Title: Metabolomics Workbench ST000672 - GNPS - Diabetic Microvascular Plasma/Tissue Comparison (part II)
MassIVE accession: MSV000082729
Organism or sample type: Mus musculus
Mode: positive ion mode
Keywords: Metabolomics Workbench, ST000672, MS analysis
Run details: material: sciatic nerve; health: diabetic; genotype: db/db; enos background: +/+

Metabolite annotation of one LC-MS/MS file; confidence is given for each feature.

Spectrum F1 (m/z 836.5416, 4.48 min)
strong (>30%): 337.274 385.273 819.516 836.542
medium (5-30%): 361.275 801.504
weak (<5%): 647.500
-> C46H79NO10P+; most likely C46H75O10P as [M+NH4]+. No structure assigned. Likely class: Glycerophospholipids. (p = 0.99)

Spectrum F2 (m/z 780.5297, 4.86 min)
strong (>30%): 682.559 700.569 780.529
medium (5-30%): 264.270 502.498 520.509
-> C40H78NO11S+; most likely C40H77NO11S as [M+H]+. No structure assigned. Likely class: Sphingolipids. (p = 0.96)

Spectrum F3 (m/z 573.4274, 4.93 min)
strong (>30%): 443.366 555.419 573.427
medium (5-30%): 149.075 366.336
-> C31H61N2O5S+; most likely C31H60N2O5S as [M+H]+. No structure assigned. Likely class: Fatty Acyls. (p = 0.95).
Structure candidates for C31H60N2O5S [M+H]+, most likely first: CCCCCCCCCCCCCCCCCCCC(=O)SCCNC(=O)CCNC(=O)C(O)C(C)(C)CO (in silico), p=21%; something else, p=79%

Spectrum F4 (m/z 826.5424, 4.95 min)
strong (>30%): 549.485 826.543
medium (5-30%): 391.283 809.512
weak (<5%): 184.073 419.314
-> Fragments are those of a phosphatidylinositol. Mass fits PI 32:1, C41H77O13P, as [M+NH4]+. Only the total of carbons and double bonds is known.

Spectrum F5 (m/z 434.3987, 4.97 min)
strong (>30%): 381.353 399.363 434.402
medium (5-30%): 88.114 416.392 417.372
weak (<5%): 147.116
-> Ion formula C28H52NO2+; adduct and structure open. Likely class: Steroids and steroid derivatives. (p = 0.99)

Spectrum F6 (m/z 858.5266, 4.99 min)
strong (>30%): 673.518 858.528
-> PS 42:9, C48H76NO10P, [M+H]+; phosphatidylserine by its class-specific fragments.

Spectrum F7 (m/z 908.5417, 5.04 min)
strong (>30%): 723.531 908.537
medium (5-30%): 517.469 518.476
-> phosphatidylserine; PS 46:12; C52H78NO10P; [M+H]+.

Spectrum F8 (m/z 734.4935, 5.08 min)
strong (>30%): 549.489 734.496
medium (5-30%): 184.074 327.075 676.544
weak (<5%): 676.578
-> Fragments are those of a phosphatidylserine. Mass fits PS 32:1, C38H72NO10P, as [M+H]+.
